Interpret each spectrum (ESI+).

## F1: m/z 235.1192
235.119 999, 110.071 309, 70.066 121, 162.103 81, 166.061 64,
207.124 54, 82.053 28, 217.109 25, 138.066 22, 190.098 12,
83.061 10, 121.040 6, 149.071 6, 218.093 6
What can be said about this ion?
Level 2: Cyclo(his-pro) | C11H14N4O2 | [M+H]+ | O=C1NC(Cc2cnc[nH]2)C(=O)N2CCCC12. (Carboxylic acids and derivatives). tR 0.3 min.
Fragment ions: m/z 235.119 C11H15N4O2+ precursor; m/z 217.109 C11H13N4O+ (H2O lost); m/z 207.124 C10H15N4O+ (CO lost); m/z 190.098 C10H12N3O+ (CH3NO lost); m/z 166.061 C7H8N3O2+ (C4H7N lost); m/z 162.103 C9H12N3+ (C2H3NO2 lost); m/z 138.066 C6H8N3O+ (C5H7NO lost); m/z 110.071 C5H8N3+; m/z 70.066 C4H8N+

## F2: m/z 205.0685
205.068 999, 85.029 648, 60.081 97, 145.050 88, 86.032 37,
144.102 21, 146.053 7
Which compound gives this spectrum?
[M+Na]+ of C6H14O6: Mannitol, OCC(O)C(O)C(O)C(O)CO, or an isomer much like it. Likely class: Organooxygen compounds. tR 0.3 min.
Fragment ions: m/z 205.068 C6H14NaO6+ precursor; m/z 145.050 C6H9O4+ (H5NaO2 lost); m/z 85.029 C4H5O2+
Structure candidates for C6H14O6 [M+Na]+, most likely first: 93% Mannitol, OCC(O)C(O)C(O)C(O)CO; 7% other

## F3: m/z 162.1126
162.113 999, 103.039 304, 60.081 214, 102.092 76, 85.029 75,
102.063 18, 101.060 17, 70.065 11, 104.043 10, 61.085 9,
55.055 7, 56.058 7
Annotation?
The ion is C7H16NO3+. tR 0.3 min.
Fragment ions: m/z 162.113 C7H16NO3+ precursor; m/z 103.039 C4H7O3+ (C3H9N lost); m/z 102.092 C5H12NO+ (C2H4O2 lost); m/z 101.060 C5H9O2+ (C2H7NO lost); m/z 85.029 C4H5O2+ (C3H11NO lost); m/z 60.081 C3H10N+

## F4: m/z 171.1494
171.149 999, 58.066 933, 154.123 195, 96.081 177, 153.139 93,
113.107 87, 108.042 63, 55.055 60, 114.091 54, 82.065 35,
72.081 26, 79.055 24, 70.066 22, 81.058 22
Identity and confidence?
C9H19N2O+; most likely C9H18N2O as [M+H]+. No structure assigned. tR 0.3 min.
Fragment ions: m/z 171.149 C9H19N2O+ precursor; m/z 154.123 C9H16NO+ (NH3 lost); m/z 153.139 C9H17N2+ (H2O lost); m/z 114.091 C6H12NO+ (C3H7N lost); m/z 113.107 C6H13N2+ (C3H6O lost); m/z 96.081 C6H10N+ (C3H9NO lost); m/z 58.066 C3H8N+; m/z 55.055 C4H7+
Structure candidates for C9H18N2O [M+H]+, most likely first: 38% CC1(C)CC(=NO)CC(C)(C)N1; 62% other

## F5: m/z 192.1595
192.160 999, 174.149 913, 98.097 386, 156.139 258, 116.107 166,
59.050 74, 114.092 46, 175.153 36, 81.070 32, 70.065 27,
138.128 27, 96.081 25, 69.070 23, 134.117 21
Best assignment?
Level 2: Triisopropanolamine | C9H21NO3 | [M+H]+ | CC(O)CN(CC(C)O)CC(C)O. tR 0.3 min.
Fragment ions: m/z 192.160 C9H22NO3+ precursor; m/z 174.149 C9H20NO2+ (H2O lost); m/z 156.139 C9H18NO+ (2 H2O lost); m/z 138.128 C9H16N+ (3 H2O lost); m/z 116.107 C6H14NO+ (C3H8O2 lost); m/z 114.092 C6H12NO+ (C3H10O2 lost); m/z 98.097 C6H12N+ (C3H10O3 lost); m/z 96.081 C6H10N+ (C3H12O3 lost); m/z 81.070 C6H9+; m/z 59.050 C3H7O+

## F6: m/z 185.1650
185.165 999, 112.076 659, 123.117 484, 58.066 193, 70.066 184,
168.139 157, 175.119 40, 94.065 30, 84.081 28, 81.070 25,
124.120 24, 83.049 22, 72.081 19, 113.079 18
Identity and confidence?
The ion is C10H21N2O+. tR 0.3 min.
Fragment ions: m/z 185.165 C10H21N2O+ precursor; m/z 168.139 C10H18NO+ (NH3 lost); m/z 123.117 C9H15+ (CH6N2O lost); m/z 112.076 C6H10NO+ (C4H11N lost); m/z 94.065 C6H8N+ (C4H13NO lost); m/z 84.081 C5H10N+; m/z 70.066 C4H8N+; m/z 58.066 C3H8N+

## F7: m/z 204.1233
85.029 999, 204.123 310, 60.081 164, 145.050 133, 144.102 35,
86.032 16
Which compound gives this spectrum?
The ion is C9H18NO4+. Likely class: Carboxylic acids and derivatives. tR 0.4 min.
Fragment ions: m/z 204.123 C9H18NO4+ precursor; m/z 145.050 C6H9O4+ (C3H9N lost); m/z 85.029 C4H5O2+; m/z 60.081 C3H10N+

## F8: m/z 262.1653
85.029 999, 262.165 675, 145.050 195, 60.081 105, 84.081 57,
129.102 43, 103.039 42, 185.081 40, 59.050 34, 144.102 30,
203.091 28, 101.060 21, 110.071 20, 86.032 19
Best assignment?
acylcarnitine; CAR 5:0;O; C12H23NO5; [M+H]+. tR 0.4 min.
Fragment ions: m/z 262.165 C12H24NO5+ precursor; m/z 145.050 C6H9O4+; m/z 103.039 C4H7O3+; m/z 85.029 C4H5O2+; m/z 84.081 C5H10N+; m/z 60.081 C3H10N+

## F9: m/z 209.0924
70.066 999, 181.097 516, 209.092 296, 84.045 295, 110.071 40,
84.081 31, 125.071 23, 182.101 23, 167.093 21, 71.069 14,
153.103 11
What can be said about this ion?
The ion is C10H13N2O3+. Likely class: Carboxylic acids and derivatives. tR 0.5 min.
Fragment ions: m/z 209.092 C10H13N2O3+ precursor; m/z 181.097 C9H13N2O2+ (CO lost); m/z 84.045 C4H6NO+; m/z 70.066 C4H8N+

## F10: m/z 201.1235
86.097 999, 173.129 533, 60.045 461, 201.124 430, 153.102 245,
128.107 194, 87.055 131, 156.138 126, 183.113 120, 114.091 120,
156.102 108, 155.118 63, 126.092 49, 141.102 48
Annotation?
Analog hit: Ser-Ile | CCC(C)C(NC(=O)C(N)CO)C(=O)O | [M+H]+ | delta -18.0106 | -H2O. That gives C9H17N2O3+. Treat the relationship as a lead only. tR 0.6 min.
Fragment ions: m/z 201.124 C9H17N2O3+ precursor; m/z 183.113 C9H15N2O2+ (H2O lost); m/z 173.129 C8H17N2O2+ (CO lost); m/z 155.118 C8H15N2O+ (CH2O2 lost); m/z 128.107 C7H14NO+ (C2H3NO2 lost); m/z 126.092 C7H12NO+ (C2H5NO2 lost); m/z 114.091 C6H12NO+ (C3H5NO2 lost); m/z 87.055 C3H7N2O+; m/z 86.097 C5H12N+; m/z 60.045 C2H6NO+

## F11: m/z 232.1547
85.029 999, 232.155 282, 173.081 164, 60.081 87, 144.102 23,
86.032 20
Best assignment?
Level 3: CAR 4:0 | C11H21NO4 | [M+H]+. tR 0.6 min.
Fragment ions: m/z 232.155 C11H22NO4+ precursor; m/z 173.081 C8H13O4+ (C3H9N lost); m/z 85.029 C4H5O2+; m/z 60.081 C3H10N+

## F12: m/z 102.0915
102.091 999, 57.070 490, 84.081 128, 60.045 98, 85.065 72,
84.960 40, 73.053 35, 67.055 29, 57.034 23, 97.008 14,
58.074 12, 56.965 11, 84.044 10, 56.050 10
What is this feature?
The ion is C5H12NO+. tR 0.7 min.
Fragment ions: m/z 102.091 C5H12NO+ precursor; m/z 85.065 C5H9O+ (NH3 lost); m/z 84.081 C5H10N+ (H2O lost); m/z 67.055 C5H7+ (H2O + NH3 lost); m/z 60.045 C2H6NO+ (C3H6 lost); m/z 57.070 C4H9+ (CH3NO lost); m/z 57.034 C3H5O+ (C2H7N lost)

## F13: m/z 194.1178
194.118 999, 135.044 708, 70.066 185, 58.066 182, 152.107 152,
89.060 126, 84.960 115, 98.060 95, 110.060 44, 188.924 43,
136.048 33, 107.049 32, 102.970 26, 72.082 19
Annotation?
The ion is C11H16NO2+. tR 0.8 min.
Fragment ions: m/z 194.118 C11H16NO2+ precursor; m/z 152.107 C9H14NO+ (C2H2O lost); m/z 135.044 C8H7O2+ (C3H9N lost); m/z 110.060 C6H8NO+ (C5H8O lost); m/z 107.049 C7H7O+ (C4H9NO lost); m/z 98.060 C5H8NO+ (C6H8O lost); m/z 70.066 C4H8N+; m/z 58.066 C3H8N+
Structure candidates for C11H16NO2 [M]+, most likely first: 9% (4-carboxyphenyl)methyl-trimethylazanium, C[N+](C)(C)Cc1ccc(C(=O)O)cc1; 5% (3-carboxyphenyl)methyl-trimethylazanium, C[N+](C)(C)Cc1cccc(C(=O)O)c1; 4% C[N+](C)(C)Cc1ccccc1C(=O)O (in silico); 82% other

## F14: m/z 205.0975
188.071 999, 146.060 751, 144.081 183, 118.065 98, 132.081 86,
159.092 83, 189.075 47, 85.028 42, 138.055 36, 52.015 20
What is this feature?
Tryptophan, C11H12N2O2, [M+H]+, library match (level 2). SMILES NC(Cc1c[nH]c2ccccc12)C(=O)O Could also be O=C(O)CNCc1c[nH]c2ccccc12. Class: Indoles and derivatives. tR 0.9 min.
Fragment ions: m/z 188.071 C11H10NO2+ (NH3 lost); m/z 159.092 C10H11N2+ (CH2O2 lost); m/z 146.060 C9H8NO+ (C2H5NO lost); m/z 144.081 C10H10N+ (CH3NO2 lost); m/z 132.081 C9H10N+ (C2H3NO2 lost); m/z 118.065 C8H8N+ (C3H5NO2 lost)

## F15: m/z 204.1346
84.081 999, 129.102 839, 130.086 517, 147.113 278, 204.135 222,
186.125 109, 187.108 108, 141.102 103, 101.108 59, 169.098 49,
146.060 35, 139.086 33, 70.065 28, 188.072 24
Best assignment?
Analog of N2-Formyl Lysine (NCCCCC(N=CO)C(=O)O); mass difference +29.0265, +CH3N. So [M+H]+ of C8H17N3O3. tR 1.1 min.
Fragment ions: m/z 204.135 C8H18N3O3+ precursor; m/z 187.108 C8H15N2O3+ (NH3 lost); m/z 186.125 C8H16N3O2+ (H2O lost); m/z 169.098 C8H13N2O2+ (H2O + NH3 lost); m/z 147.113 C6H15N2O2+ (C2H3NO lost); m/z 141.102 C7H13N2O+ (CH5NO2 lost); m/z 130.086 C6H12NO2+ (C2H6N2O lost); m/z 129.102 C6H13N2O+ (C2H5NO2 lost); m/z 101.108 C5H13N2+; m/z 84.081 C5H10N+

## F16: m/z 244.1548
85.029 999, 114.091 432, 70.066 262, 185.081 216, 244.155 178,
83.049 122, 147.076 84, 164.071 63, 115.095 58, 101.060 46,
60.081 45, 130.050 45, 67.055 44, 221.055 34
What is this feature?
Level 3: CAR 5:1 | C12H21NO4 | [M+H]+. tR 1.2 min.
Fragment ions: m/z 244.155 C12H22NO4+ precursor; m/z 185.081 C9H13O4+ (C3H9N lost); m/z 164.071 C9H10NO2+ (C3H12O2 lost); m/z 130.050 C5H8NO3+; m/z 114.091 C6H12NO+; m/z 101.060 C5H9O2+; m/z 85.029 C4H5O2+; m/z 83.049 C5H7O+; m/z 70.066 C4H8N+; m/z 67.055 C5H7+; m/z 60.081 C3H10N+

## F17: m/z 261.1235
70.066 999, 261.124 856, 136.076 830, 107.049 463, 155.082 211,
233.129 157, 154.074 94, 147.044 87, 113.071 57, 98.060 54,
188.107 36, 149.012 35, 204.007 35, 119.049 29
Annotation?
Level 2: cyclo(tyrosyl-prolyl) | C14H16N2O3 | [M+H]+ | O=C1C(Cc2ccc(O)cc2)N=C(O)C2CCCN12. Compound class: Organic acids and derivatives > Carboxylic acids and derivatives. tR 1.3 min.
Fragment ions: m/z 261.124 C14H17N2O3+ precursor; m/z 233.129 C13H17N2O2+ (CO lost); m/z 188.107 C12H14NO+ (C2H3NO2 lost); m/z 155.082 C7H11N2O2+ (*C1N=C(O)C2CCCN2C1=O); m/z 147.044 C9H7O2+; m/z 136.076 C8H10NO+ tyrosine immonium; m/z 119.049 C8H7O+; m/z 113.071 C5H9N2O+; m/z 107.049 C7H7O+ hydroxybenzyl; m/z 98.060 C5H8NO+; m/z 70.066 C4H8N+ pyrrolinium (proline/pyrrolidine immonium)

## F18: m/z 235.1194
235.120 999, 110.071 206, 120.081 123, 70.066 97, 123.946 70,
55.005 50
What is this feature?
C11H14N4O2, seen as [M+H]+; assigned to Cyclo(his-pro), O=C1C(Cc2cnc[nH]2)N=C(O)C2CCCN12. Likely class: Carboxylic acids and derivatives. tR 1.4 min.
Fragment ions: m/z 235.120 C11H15N4O2+ precursor; m/z 120.081 C8H10N+; m/z 110.071 C5H8N3+ histidine immonium; m/z 70.066 C4H8N+ pyrrolinium (proline/pyrrolidine immonium)
Structure candidates for C11H14N4O2 [M+H]+, most likely first: 96% Cyclo(his-pro), O=C1C(Cc2cnc[nH]2)N=C(O)C2CCCN12; 4% other

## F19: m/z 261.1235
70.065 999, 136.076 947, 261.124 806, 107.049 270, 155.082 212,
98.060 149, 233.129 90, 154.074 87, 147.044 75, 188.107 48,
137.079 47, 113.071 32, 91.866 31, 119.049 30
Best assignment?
[M+H]+, C14H16N2O3, O=C1C(Cc2ccc(O)cc2)N=C(O)C2CCCN12, cyclo(tyrosyl-prolyl) [level 2]. Compound class: Organic acids and derivatives > Carboxylic acids and derivatives. tR 1.8 min.
Fragment ions: m/z 261.124 C14H17N2O3+ precursor; m/z 233.129 C13H17N2O2+ (CO lost); m/z 188.107 C12H14NO+ (C2H3NO2 lost); m/z 155.082 C7H11N2O2+ (*C1N=C(O)C2CCCN2C1=O); m/z 147.044 C9H7O2+; m/z 136.076 C8H10NO+ tyrosine immonium; m/z 119.049 C8H7O+; m/z 113.071 C5H9N2O+; m/z 107.049 C7H7O+ hydroxybenzyl; m/z 98.060 C5H8NO+; m/z 70.065 C4H8N+ pyrrolinium (proline/pyrrolidine immonium)

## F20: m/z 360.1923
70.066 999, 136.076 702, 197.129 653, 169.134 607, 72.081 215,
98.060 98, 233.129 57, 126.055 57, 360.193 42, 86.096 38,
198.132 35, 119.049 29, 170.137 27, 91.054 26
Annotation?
C19H26N3O4+; most likely C19H25N3O4 as [M+H]+. No structure assigned. Likely class: Carboxylic acids and derivatives. tR 2.2 min.
Fragment ions: m/z 360.193 C19H26N3O4+ precursor; m/z 233.129 C13H17N2O2+; m/z 197.129 C10H17N2O2+; m/z 169.134 C9H17N2O+; m/z 136.076 C8H10NO+; m/z 126.055 C6H8NO2+; m/z 98.060 C5H8NO+; m/z 72.081 C4H10N+; m/z 70.066 C4H8N+
Structure candidates for C19H25N3O4 [M+H]+, most likely first: 16% CC(C)C1NC(=O)C2CCCN2C(=O)C(Cc2ccc(O)cc2)NC1=O (in silico); 84% other

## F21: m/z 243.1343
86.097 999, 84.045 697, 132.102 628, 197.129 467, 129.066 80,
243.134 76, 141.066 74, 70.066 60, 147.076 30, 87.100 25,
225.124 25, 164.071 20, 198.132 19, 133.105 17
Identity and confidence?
Level 3: related to the [M+H]+ ion of Pyroglutamylvaline, CC(C)C(NC(=O)C1CCC(=O)N1)C(=O)O, with +CH2 (+14.0157 Da). Likely C11H18N2O4, observed as [M+H]+. Probably one more CH2 (methylated form or homolog); the site is not known. The scaffold is a hypothesis. tR 2.6 min.
Fragment ions: m/z 243.134 C11H19N2O4+ precursor; m/z 225.124 C11H17N2O3+ (H2O lost); m/z 197.129 C10H17N2O2+ (CH2O2 lost); m/z 132.102 C6H14NO2+; m/z 129.066 C5H9N2O2+; m/z 86.097 C5H12N+; m/z 84.045 C4H6NO+; m/z 70.066 C4H8N+

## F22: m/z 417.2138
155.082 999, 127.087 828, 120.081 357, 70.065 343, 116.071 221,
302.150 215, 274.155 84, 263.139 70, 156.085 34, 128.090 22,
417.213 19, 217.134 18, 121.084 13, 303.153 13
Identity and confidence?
C21H29N4O5+; most likely C21H28N4O5 as [M+H]+. No structure assigned. Likely class: Polypeptides. tR 2.7 min.
Fragment ions: m/z 417.213 C21H29N4O5+ precursor; m/z 302.150 C16H20N3O3+; m/z 274.155 C15H20N3O2+; m/z 263.139 C14H19N2O3+; m/z 155.082 C7H11N2O2+; m/z 127.087 C6H11N2O+; m/z 120.081 C8H10N+; m/z 116.071 C5H10NO2+; m/z 70.065 C4H8N+
Structure candidates for C21H28N4O5 [M+H]+, most likely first: 21% NCC(=O)N1CCCC1C(=O)NC(Cc1ccccc1)C(=O)N1CCCC1C(=O)O (in silico); 79% other

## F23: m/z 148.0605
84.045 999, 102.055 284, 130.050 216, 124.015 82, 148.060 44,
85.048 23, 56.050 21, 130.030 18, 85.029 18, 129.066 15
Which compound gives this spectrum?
glutamic acid, C5H9NO4, [M+H]+, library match (level 2). SMILES NC(CCC(=O)O)C(=O)O. Belongs to Carboxylic acids and derivatives. tR 2.8 min.
Fragment ions: m/z 148.060 C5H10NO4+ precursor; m/z 130.050 C5H8NO3+ (H2O lost); m/z 102.055 C4H8NO2+ (CH2O2 lost); m/z 85.029 C4H5O2+ (CH5NO2 lost); m/z 84.045 C4H6NO+ (CH2O2 + H2O lost); m/z 56.050 C3H6N+ (C2H4O4 lost)

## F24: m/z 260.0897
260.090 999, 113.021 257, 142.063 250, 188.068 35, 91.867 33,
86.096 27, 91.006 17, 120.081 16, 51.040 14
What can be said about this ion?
C12H15NO4, seen as [M+Na]+; assigned to N-lactoyl-phenylalanine, CC(O)C(=O)NC(Cc1ccccc1)C(=O)O. Likely class: Carboxylic acids and derivatives. tR 2.9 min.
Fragment ions: m/z 260.090 C12H15NNaO4+ precursor; m/z 188.068 C9H11NNaO2+ (C3H4O2 lost); m/z 142.063 C8H9NNa+; m/z 120.081 C8H10N+ phenylalanine immonium; m/z 113.021 C3H6NaO3+; m/z 86.096 C5H12N+
Structure candidates for C12H15NO4 [M+Na]+, most likely first: 93% N-lactoyl-phenylalanine, CC(O)C(=O)NC(Cc1ccccc1)C(=O)O; 7% other

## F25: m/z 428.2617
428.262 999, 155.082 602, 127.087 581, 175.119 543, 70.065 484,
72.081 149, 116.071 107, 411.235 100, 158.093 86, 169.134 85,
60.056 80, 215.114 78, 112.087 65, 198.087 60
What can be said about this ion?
C18H34N7O5+; most likely C18H33N7O5 as [M+H]+. No structure assigned. Likely class: Polypeptides. tR 3.0 min.
Fragment ions: m/z 428.262 C18H34N7O5+ precursor; m/z 411.235 C18H31N6O5+ (NH3 lost); m/z 215.114 C8H15N4O3+; m/z 198.087 C8H12N3O3+; m/z 175.119 C6H15N4O2+; m/z 169.134 C9H17N2O+; m/z 158.093 C6H12N3O2+; m/z 155.082 C7H11N2O2+; m/z 127.087 C6H11N2O+; m/z 116.071 C5H10NO2+; m/z 112.087 C5H10N3+; m/z 72.081 C4H10N+; m/z 70.065 C4H8N+

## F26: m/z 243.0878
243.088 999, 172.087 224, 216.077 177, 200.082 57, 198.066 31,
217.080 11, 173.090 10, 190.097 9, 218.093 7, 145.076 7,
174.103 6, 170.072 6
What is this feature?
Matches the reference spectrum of lumichrome. Formula C12H10N4O2, ion [M+H]+, structure Cc1cc2nc3[nH]c(=O)[nH]c(=O)c3nc2cc1C. Compound class: Pteridines and derivatives. tR 3.2 min.
Fragment ions: m/z 243.088 C12H11N4O2+ precursor; m/z 216.077 C11H10N3O2+ (HCN lost); m/z 200.082 C11H10N3O+ (HNCO lost); m/z 198.066 C11H8N3O+ (CH3NO lost); m/z 172.087 C10H10N3+ (C2HNO2 lost); m/z 170.072 C10H8N3+ (C2H3NO2 lost); m/z 145.076 C9H9N2+ (C3H2N2O2 lost)

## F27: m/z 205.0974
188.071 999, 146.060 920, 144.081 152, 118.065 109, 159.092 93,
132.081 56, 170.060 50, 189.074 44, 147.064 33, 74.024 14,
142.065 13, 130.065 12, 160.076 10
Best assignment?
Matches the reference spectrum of Tryptophan. Formula C11H12N2O2, ion [M+H]+, structure NC(Cc1c[nH]c2ccccc12)C(=O)O. The isomer O=C(O)CNCc1c[nH]c2ccccc12 fits about as well. (Organoheterocyclic compounds / Indoles and derivatives). tR 3.3 min.
Fragment ions: m/z 188.071 C11H10NO2+ (NH3 lost); m/z 170.060 C11H8NO+ (H2O + NH3 lost); m/z 160.076 C10H10NO+ (CH3NO lost); m/z 159.092 C10H11N2+ (CH2O2 lost); m/z 146.060 C9H8NO+ (C2H5NO lost); m/z 144.081 C10H10N+ (CH3NO2 lost); m/z 142.065 C10H8N+ (CH5NO2 lost); m/z 132.081 C9H10N+ (C2H3NO2 lost); m/z 130.065 C9H8N+ (C2H5NO2 lost); m/z 118.065 C8H8N+ (C3H5NO2 lost); m/z 74.024 C2H4NO2+

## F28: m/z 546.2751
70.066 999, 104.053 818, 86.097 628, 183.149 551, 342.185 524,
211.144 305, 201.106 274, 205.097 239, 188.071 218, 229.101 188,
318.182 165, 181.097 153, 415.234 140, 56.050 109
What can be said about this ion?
C27H40N5O5S+; most likely C27H39N5O5S as [M+H]+. No structure assigned. tR 3.6 min.
Fragment ions: m/z 415.234 C22H31N4O4+; m/z 318.182 C17H24N3O3+; m/z 211.144 C11H19N2O2+; m/z 205.097 C11H13N2O2+; m/z 201.106 C9H17N2OS+; m/z 188.071 C11H10NO2+; m/z 183.149 C10H19N2O+; m/z 181.097 C9H13N2O2+; m/z 104.053 C4H10NS+; m/z 86.097 C5H12N+; m/z 70.066 C4H8N+; m/z 56.050 C3H6N+
Structure candidates for C27H39N5O5S [M+H]+, most likely first: 8% CSCCC(N)C(=O)N1CCCC1C(=O)NC(CC(C)C)C(=O)NC(Cc1c[nH]c2ccccc12)C(=O)O (in silico); 6% CCC(C)C(NC(=O)C1CCCN1C(=O)C(N)CCSC)C(=O)NC(Cc1c[nH]c2ccccc12)C(=O)O (in silico); 86% other

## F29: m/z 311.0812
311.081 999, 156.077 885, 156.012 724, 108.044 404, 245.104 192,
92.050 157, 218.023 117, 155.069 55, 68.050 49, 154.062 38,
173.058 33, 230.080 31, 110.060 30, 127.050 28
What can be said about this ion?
Sulfadimethoxine, C12H14N4O4S, [M+H]+, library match (level 2). SMILES COc1cc(NS(=O)(=O)c2ccc(N)cc2)nc(OC)n1 The spectrum does not separate it from Sulfadoxine (COc1ncnc(NS(=O)(=O)c2ccc(N)cc2)c1OC). Compound class: Benzenoids > Benzene and substituted derivatives. tR 3.6 min.
Fragment ions: m/z 311.081 C12H15N4O4S+ precursor; m/z 245.104 C12H13N4O2+ (H2O2S lost); m/z 218.023 C6H8N3O4S+ (C6H7N lost); m/z 156.077 C6H10N3O2+; m/z 156.012 C6H6NO2S+; m/z 154.062 C6H8N3O2+; m/z 127.050 C5H7N2O2+; m/z 110.060 C6H8NO+; m/z 108.044 C6H6NO+; m/z 92.050 C6H6N+

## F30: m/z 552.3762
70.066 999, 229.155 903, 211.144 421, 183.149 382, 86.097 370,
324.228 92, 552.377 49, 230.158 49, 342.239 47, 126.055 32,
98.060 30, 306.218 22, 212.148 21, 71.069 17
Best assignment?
C28H50N5O6+; most likely C28H49N5O6 as [M+H]+. No structure assigned. Likely class: Carboxylic acids and derivatives. tR 3.7 min.
Fragment ions: m/z 552.377 C28H50N5O6+ precursor; m/z 342.239 C17H32N3O4+; m/z 324.228 C17H30N3O3+; m/z 229.155 C11H21N2O3+; m/z 211.144 C11H19N2O2+; m/z 183.149 C10H19N2O+; m/z 86.097 C5H12N+; m/z 70.066 C4H8N+
Structure candidates for C28H49N5O6 [M+H]+, most likely first: 22% CC(C)CC(N)C(=O)N1CCCC1C(=O)NC(CC(C)C)C(=O)N1CCCC1C(=O)NC(CC(C)C)C(=O)O; 14% CCC(C)C(N)C(=O)N1CCCC1C(=O)NC(C(=O)N1CCCC1C(=O)NC(C(=O)O)C(C)CC)C(C)CC (in silico); 64% other

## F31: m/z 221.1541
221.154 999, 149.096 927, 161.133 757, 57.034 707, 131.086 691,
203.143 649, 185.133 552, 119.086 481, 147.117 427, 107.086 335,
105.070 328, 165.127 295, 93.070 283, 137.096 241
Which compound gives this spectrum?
The ion is C14H21O2+. tR 3.9 min.
Fragment ions: m/z 221.154 C14H21O2+ precursor; m/z 203.143 C14H19O+ (H2O lost); m/z 185.133 C14H17+ (2 H2O lost); m/z 165.127 C11H17O+ (C3H4O lost); m/z 161.133 C12H17+ (C2H4O2 lost); m/z 149.096 C10H13O+ (C4H8O lost); m/z 147.117 C11H15+ (C3H6O2 lost); m/z 137.096 C9H13O+ (C5H8O lost); m/z 131.086 C10H11+ (C4H10O2 lost); m/z 119.086 C9H11+; m/z 107.086 C8H11+; m/z 105.070 C8H9+; m/z 93.070 C7H9+; m/z 57.034 C3H5O+

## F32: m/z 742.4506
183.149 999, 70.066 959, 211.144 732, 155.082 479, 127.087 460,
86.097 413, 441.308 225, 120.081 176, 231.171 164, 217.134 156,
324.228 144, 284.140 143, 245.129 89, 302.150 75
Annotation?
C38H60N7O8+; most likely C38H59N7O8 as [M+H]+. No structure assigned. Likely class: Polypeptides. tR 3.9 min.
Fragment ions: m/z 441.308 C22H41N4O5+; m/z 324.228 C17H30N3O3+; m/z 302.150 C16H20N3O3+; m/z 284.140 C16H18N3O2+; m/z 245.129 C14H17N2O2+; m/z 231.171 C11H23N2O3+; m/z 217.134 C13H17N2O+; m/z 211.144 C11H19N2O2+; m/z 183.149 C10H19N2O+; m/z 155.082 C7H11N2O2+; m/z 127.087 C6H11N2O+; m/z 120.081 C8H10N+; m/z 86.097 C5H12N+; m/z 70.066 C4H8N+
Structure candidates for C38H59N7O8 [M+H]+, most likely first: 48% CCC(C)C(NC(=O)C(NC(=O)C1CCCN1C(=O)C(Cc1ccccc1)NC(=O)C1CCCN1C(=O)CN)C(C)CC)C(=O)NC(C(=O)O)C(C)C; 12% CCC(C)C(NC(=O)C1CCCN1C(=O)C(Cc1ccccc1)NC(=O)C1CCCN1C(=O)CN)C(=O)NC(CC(C)C)C(=O)NC(C(=O)O)C(C)C; 40% other

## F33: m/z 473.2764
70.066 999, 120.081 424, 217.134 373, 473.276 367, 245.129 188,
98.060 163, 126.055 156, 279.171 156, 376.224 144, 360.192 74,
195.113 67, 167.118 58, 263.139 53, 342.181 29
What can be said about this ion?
C25H37N4O5+; most likely C25H36N4O5 as [M+H]+. No structure assigned. Likely class: Polypeptides. tR 4.0 min.
Fragment ions: m/z 473.276 C25H37N4O5+ precursor; m/z 376.224 C20H30N3O4+ (C5H7NO lost); m/z 360.192 C19H26N3O4+; m/z 279.171 C15H23N2O3+; m/z 263.139 C14H19N2O3+; m/z 245.129 C14H17N2O2+; m/z 217.134 C13H17N2O+; m/z 195.113 C10H15N2O2+; m/z 167.118 C9H15N2O+; m/z 126.055 C6H8NO2+; m/z 120.081 C8H10N+; m/z 98.060 C5H8NO+; m/z 70.066 C4H8N+
Structure candidates for C25H36N4O5 [M+H]+, most likely first: 16% CC(C)CC(NC(=O)C(Cc1ccccc1)NC(=O)C1CCCN1C(=O)C1CCCN1)C(=O)O (in silico); 7% CCC(C)C(NC(=O)C(Cc1ccccc1)NC(=O)C1CCCN1C(=O)C1CCCN1)C(=O)O (in silico); 77% other

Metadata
Organism or sample type: Pseudomonas psychrophila
MS platform: Q Exactive
Preparation in this study: Bacterial SPE extracts; C18 reversed-phase UHPLC, Thermo Q Exactive, positive polarity LC-MS/MS.
Method: C18 RP, positive, Q Exactive
Title: Pseudomonas psychrophila strain JB418 W and M
Tags: bacteria, cheese culture
